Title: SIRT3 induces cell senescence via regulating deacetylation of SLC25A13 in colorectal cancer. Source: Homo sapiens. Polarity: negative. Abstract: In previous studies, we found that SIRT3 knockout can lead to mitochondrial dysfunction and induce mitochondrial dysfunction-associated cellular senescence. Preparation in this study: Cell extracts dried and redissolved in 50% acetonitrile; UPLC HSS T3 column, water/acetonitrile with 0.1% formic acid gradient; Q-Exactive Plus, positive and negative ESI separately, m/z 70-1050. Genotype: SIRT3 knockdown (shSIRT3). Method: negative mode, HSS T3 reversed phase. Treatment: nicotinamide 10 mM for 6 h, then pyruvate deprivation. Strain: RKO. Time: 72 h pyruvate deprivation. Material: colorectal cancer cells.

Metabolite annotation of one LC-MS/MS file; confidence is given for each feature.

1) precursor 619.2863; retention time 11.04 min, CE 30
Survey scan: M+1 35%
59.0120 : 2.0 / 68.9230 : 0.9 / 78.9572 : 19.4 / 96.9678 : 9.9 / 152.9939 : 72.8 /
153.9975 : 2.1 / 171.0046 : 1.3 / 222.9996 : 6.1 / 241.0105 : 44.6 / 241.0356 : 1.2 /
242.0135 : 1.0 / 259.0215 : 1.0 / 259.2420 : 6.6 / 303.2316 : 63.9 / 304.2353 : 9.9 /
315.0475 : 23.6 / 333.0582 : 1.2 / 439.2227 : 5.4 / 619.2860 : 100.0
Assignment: [M-H]- of LPI 20:4, C29H49O12P (rule-based lipid annotation). Double-bond position and branching are not determined.
Peak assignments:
  m/z 152.9939 C3H6O5P-
  m/z 222.9996 C6H8O7P-
  m/z 241.0105 C6H10O8P-
  m/z 259.2420 C19H31-
  m/z 303.2316 C20H31O2-
  m/z 315.0475 C9H16O10P-
  m/z 439.2227 C23H36O6P-
  m/z 619.2860 precursor

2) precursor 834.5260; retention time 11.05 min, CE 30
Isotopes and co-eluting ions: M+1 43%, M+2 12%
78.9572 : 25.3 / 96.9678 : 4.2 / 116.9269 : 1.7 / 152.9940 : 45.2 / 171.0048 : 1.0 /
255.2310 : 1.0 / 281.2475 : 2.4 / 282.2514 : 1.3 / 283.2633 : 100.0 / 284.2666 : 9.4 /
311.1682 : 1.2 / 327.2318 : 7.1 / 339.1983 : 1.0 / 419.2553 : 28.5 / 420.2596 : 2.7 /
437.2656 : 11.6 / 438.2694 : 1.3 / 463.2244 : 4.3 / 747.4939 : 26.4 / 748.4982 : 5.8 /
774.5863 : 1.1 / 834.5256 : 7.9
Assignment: PS 18:0_22:6, C46H78NO10P, [M-H]-; phosphatidylserine by its class-specific fragments. Chain lengths come from the fragments; sn-positions and double-bond positions are open.
Peak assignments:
  m/z 152.9940 C3H6O5P-
  m/z 283.2633 C18H35O2-
  m/z 327.2318 C22H31O2-
  m/z 747.4939 C43H72O8P- (C3H5NO2 lost)
  m/z 834.5256 precursor

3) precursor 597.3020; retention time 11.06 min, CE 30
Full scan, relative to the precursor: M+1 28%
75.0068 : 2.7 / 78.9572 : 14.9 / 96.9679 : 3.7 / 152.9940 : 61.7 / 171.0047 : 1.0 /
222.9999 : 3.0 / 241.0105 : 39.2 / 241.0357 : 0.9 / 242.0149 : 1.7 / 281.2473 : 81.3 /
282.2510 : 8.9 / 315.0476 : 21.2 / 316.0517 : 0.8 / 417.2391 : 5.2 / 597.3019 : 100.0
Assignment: LPI 18:1, C27H51O12P, [M-H]-; lysophosphatidylinositol by its class-specific fragments.
Peak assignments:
  m/z 152.9940 C3H6O5P-
  m/z 241.0105 C6H10O8P-
  m/z 281.2473 C18H33O2-
  m/z 315.0476 C9H16O10P-
  m/z 417.2391 C21H38O6P-
  m/z 597.3019 precursor

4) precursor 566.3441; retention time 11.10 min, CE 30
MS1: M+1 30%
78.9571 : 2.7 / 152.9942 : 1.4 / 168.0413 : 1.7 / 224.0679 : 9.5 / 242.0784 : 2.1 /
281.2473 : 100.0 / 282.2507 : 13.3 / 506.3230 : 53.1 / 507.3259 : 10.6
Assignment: Level 3: LPC 18:1 | C26H52NO7P | [M+HCOO]-.
Peak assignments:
  m/z 224.0679 C7H15NO5P-
  m/z 281.2473 C18H33O2-
  m/z 506.3230 C25H49NO7P- (C2H4O2 lost)

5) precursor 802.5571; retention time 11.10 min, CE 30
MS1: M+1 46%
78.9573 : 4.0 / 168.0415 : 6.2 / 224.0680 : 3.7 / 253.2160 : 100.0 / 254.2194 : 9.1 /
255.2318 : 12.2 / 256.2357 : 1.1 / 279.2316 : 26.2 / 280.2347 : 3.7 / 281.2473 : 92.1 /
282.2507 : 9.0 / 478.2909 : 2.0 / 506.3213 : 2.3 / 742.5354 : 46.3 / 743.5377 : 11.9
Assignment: Head-group and chain ions give phosphatidylcholine: PC 16:1_18:1, C42H80NO8P, [M+HCOO]-. Double-bond positions are not determined.
Peak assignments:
  m/z 168.0415 C4H11NO4P-
  m/z 253.2160 C16H29O2-
  m/z 255.2318 C16H31O2-
  m/z 279.2316 C18H31O2-
  m/z 281.2473 C18H33O2-
  m/z 742.5354 C41H77NO8P- (C2H4O2 lost)

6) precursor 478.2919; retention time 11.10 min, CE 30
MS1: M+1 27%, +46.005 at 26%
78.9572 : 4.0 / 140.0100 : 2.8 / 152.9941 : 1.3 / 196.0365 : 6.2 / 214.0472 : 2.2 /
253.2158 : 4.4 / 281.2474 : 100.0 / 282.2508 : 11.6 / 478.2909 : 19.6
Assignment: Lipid: LPE 18:1 (C23H46NO7P, [M-H]-). Double-bond position and branching are not determined.
Peak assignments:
  m/z 196.0365 C5H11NO5P-
  m/z 253.2158 C16H29O2-
  m/z 281.2474 C18H33O2-
  m/z 478.2909 precursor

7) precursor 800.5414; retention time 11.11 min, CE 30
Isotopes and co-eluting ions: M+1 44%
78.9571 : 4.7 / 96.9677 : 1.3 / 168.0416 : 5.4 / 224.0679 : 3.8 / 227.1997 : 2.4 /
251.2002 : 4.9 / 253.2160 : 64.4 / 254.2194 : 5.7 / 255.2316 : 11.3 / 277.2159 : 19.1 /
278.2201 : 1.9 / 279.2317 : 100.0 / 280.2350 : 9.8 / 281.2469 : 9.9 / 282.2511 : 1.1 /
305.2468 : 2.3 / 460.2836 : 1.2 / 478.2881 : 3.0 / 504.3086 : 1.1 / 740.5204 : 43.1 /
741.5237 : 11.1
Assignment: Lipid: PC 16:1_18:2 (C42H78NO8P, [M+HCOO]-).
Peak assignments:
  m/z 168.0416 C4H11NO4P-
  m/z 251.2002 C16H27O2-
  m/z 253.2160 C16H29O2-
  m/z 255.2316 C16H31O2-
  m/z 277.2159 C18H29O2-
  m/z 279.2317 C18H31O2-
  m/z 281.2469 C18H33O2-
  m/z 740.5204 C41H75NO8P- (C2H4O2 lost)

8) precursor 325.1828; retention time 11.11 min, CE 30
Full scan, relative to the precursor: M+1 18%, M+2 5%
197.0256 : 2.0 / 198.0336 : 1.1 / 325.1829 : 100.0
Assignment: Ion C18H29O3S-, likely [M-H]- of C18H30O3S; structure open. Class: Benzene and substituted derivatives. Confidence 0.99.
Candidates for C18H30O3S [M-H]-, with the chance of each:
  0.07 4-(2-methylundecan-2-yl)benzenesulfonic acid, CCCCCCCCCC(C)(C)c1ccc(S(=O)(=O)O)cc1
  0.04 4-(2,4,4,6,6-pentamethylheptan-2-yl)benzenesulfonic acid, CC(C)(C)CC(C)(C)CC(C)(C)c1ccc(S(=O)(=O)O)cc1
  0.89 not listed
Peak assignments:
  m/z 197.0256 C9H9O3S-
  m/z 198.0336 C9H10O3S-•
  m/z 325.1829 precursor

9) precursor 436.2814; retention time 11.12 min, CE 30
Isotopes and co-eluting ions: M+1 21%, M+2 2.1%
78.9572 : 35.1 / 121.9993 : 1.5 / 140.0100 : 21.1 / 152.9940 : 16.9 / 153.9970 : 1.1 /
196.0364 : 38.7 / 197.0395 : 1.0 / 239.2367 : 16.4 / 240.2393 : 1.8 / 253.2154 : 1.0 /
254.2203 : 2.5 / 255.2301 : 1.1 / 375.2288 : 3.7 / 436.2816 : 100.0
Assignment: The ion is C21H43NO6P-. Class: Glycerophospholipids. Confidence 1.00.
Peak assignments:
  m/z 140.0100 C2H7NO4P-
  m/z 152.9940 C3H6O5P-
  m/z 196.0364 C5H11NO5P-
  m/z 239.2367 C16H31O-
  m/z 375.2288 C19H36O5P- (C2H7NO lost)
  m/z 436.2816 precursor

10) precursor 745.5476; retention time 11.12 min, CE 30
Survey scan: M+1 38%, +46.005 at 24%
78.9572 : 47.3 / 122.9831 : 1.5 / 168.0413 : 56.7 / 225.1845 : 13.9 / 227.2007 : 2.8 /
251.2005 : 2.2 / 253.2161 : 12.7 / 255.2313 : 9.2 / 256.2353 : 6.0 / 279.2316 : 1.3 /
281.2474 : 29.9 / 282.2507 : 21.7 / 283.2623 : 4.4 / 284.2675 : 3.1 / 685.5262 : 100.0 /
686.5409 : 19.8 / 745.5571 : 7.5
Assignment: Fragments are those of a sphingomyelin. Mass fits SM 34:2;O2, C39H77N2O6P, as [M+HCOO]-.
Peak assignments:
  m/z 168.0413 C4H11NO4P-
  m/z 225.1845 C14H25O2-
  m/z 253.2161 C16H29O2-
  m/z 255.2313 C16H31O2-
  m/z 281.2474 C18H33O2-
  m/z 283.2623 C18H35O2-
  m/z 685.5262 C38H74N2O6P- (C2H4O2 lost)

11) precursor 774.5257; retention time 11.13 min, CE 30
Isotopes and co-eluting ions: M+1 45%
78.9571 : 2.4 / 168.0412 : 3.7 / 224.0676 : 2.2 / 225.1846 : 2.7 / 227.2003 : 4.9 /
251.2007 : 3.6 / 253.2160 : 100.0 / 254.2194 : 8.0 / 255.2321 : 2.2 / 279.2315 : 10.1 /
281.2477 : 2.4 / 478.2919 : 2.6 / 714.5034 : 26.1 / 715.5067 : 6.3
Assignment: Fragments are those of a phosphatidylcholine. Mass fits PC 16:1_16:1, C40H76NO8P, as [M+HCOO]-. Chain lengths come from the fragments; sn-positions and double-bond positions are open.
Peak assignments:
  m/z 227.2003 C14H27O2-
  m/z 253.2160 C16H29O2-
  m/z 279.2315 C18H31O2-
  m/z 714.5034 C39H73NO8P- (C2H4O2 lost)

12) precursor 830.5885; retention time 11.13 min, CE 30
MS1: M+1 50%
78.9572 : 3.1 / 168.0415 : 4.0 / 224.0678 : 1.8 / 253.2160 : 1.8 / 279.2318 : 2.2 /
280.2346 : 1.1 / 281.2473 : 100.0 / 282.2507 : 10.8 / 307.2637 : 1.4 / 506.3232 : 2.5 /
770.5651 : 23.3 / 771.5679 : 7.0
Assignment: Fragments are those of a phosphatidylcholine. Mass fits PC 18:1_18:1, C44H84NO8P, as [M+HCOO]-. Chain lengths come from the fragments; sn-positions and double-bond positions are open.
Peak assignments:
  m/z 168.0415 C4H11NO4P-
  m/z 281.2473 C18H33O2-
  m/z 770.5651 C43H81NO8P- (C2H4O2 lost)

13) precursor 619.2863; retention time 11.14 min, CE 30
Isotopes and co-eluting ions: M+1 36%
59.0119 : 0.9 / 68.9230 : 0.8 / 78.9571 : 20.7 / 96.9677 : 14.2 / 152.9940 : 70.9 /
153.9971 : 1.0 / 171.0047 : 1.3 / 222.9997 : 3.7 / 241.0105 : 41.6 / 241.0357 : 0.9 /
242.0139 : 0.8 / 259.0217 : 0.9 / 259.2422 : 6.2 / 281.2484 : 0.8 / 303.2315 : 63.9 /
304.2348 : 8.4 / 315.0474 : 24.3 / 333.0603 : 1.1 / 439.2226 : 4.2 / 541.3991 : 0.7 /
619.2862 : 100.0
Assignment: Level 3: LPI 20:4 | C29H49O12P | [M-H]-. Double-bond position and branching are not determined.
Peak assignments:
  m/z 152.9940 C3H6O5P-
  m/z 222.9997 C6H8O7P-
  m/z 241.0105 C6H10O8P-
  m/z 259.2422 C19H31-
  m/z 303.2315 C20H31O2-
  m/z 315.0474 C9H16O10P-
  m/z 439.2226 C23H36O6P-
  m/z 619.2862 precursor

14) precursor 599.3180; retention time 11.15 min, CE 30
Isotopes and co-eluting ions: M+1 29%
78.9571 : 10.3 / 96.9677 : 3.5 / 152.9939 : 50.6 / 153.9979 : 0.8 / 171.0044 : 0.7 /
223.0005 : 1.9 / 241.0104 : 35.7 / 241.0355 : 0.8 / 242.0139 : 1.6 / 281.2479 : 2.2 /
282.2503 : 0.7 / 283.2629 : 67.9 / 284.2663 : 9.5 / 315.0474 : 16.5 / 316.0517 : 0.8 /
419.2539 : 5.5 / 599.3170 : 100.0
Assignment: Fragments are those of a lysophosphatidylinositol. Mass fits LPI 18:0, C27H53O12P, as [M-H]-.
Peak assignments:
  m/z 152.9939 C3H6O5P-
  m/z 241.0104 C6H10O8P-
  m/z 283.2629 C18H35O2-
  m/z 315.0474 C9H16O10P-
  m/z 419.2539 C21H40O6P-
  m/z 599.3170 precursor

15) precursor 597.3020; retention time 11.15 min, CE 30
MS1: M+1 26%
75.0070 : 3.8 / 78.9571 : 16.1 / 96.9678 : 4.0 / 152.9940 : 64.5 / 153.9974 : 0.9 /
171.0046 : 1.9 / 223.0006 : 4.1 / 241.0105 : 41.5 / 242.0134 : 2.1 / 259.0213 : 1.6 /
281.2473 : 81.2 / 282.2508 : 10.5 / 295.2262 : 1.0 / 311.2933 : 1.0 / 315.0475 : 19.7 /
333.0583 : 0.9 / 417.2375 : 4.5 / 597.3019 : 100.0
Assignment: Fragments are those of a lysophosphatidylinositol. Mass fits LPI 18:1, C27H51O12P, as [M-H]-.
Peak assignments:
  m/z 152.9940 C3H6O5P-
  m/z 223.0006 C6H8O7P-
  m/z 241.0105 C6H10O8P-
  m/z 281.2473 C18H33O2-
  m/z 315.0475 C9H16O10P-
  m/z 417.2375 C21H38O6P-
  m/z 597.3019 precursor

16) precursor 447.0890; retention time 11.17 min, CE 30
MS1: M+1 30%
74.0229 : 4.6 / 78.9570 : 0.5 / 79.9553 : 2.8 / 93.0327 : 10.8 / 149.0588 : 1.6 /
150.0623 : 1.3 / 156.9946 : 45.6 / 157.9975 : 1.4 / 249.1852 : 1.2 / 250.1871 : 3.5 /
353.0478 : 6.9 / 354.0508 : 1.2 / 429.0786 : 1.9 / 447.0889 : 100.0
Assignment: Formula only (level 4): C14H16F3N8O4P, [M-H]-.
Peak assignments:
  m/z 429.0786 C14H13F3N8O3P- (H2O lost)
  m/z 447.0889 precursor

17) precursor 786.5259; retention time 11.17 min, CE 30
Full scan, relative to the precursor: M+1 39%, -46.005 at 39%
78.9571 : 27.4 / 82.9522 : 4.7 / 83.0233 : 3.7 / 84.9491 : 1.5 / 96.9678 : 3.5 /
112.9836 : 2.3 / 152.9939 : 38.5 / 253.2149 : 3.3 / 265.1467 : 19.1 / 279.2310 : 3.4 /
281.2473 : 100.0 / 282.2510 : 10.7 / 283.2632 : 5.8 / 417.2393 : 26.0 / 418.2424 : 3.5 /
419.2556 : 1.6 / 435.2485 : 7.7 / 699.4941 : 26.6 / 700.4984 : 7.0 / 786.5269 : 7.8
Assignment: Fragments are those of a phosphatidylserine. Mass fits PS 18:1_18:1, C42H78NO10P, as [M-H]-. Double-bond positions are not determined.
Peak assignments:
  m/z 152.9939 C3H6O5P-
  m/z 281.2473 C18H33O2-
  m/z 283.2632 C18H35O2-
  m/z 417.2393 C21H38O6P-
  m/z 435.2485 C21H40O7P-
  m/z 699.4941 C39H72O8P- (C3H5NO2 lost)
  m/z 786.5269 precursor

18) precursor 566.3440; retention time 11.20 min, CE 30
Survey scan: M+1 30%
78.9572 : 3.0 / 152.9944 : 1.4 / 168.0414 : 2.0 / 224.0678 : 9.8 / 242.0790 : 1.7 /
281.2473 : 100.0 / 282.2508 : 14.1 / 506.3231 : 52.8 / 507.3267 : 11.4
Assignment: LPC 18:1, C26H52NO7P, [M+HCOO]-; lysophosphatidylcholine by its class-specific fragments.
Peak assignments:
  m/z 224.0678 C7H15NO5P-
  m/z 281.2473 C18H33O2-
  m/z 506.3231 C25H49NO7P- (C2H4O2 lost)

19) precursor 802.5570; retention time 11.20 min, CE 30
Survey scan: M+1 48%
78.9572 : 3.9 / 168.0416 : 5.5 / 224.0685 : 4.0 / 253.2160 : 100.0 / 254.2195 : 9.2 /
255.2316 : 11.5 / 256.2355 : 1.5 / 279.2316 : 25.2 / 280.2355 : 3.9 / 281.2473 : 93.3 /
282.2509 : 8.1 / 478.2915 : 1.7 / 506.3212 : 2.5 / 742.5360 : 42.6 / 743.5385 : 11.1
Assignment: phosphatidylcholine; PC 16:1_18:1; C42H80NO8P; [M+HCOO]-. Chain lengths come from the fragments; sn-positions and double-bond positions are open.
Peak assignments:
  m/z 168.0416 C4H11NO4P-
  m/z 224.0685 C7H15NO5P-
  m/z 253.2160 C16H29O2-
  m/z 255.2316 C16H31O2-
  m/z 279.2316 C18H31O2-
  m/z 281.2473 C18H33O2-
  m/z 742.5360 C41H77NO8P- (C2H4O2 lost)

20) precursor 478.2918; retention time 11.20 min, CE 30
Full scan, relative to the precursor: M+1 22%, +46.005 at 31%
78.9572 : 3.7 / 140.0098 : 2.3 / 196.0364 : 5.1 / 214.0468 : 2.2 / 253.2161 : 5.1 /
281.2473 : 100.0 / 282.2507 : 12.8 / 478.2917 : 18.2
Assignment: Fragments are those of a lysophosphatidylethanolamine. Mass fits LPE 18:1, C23H46NO7P, as [M-H]-.
Peak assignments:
  m/z 196.0364 C5H11NO5P-
  m/z 253.2161 C16H29O2-
  m/z 281.2473 C18H33O2-
  m/z 478.2917 precursor
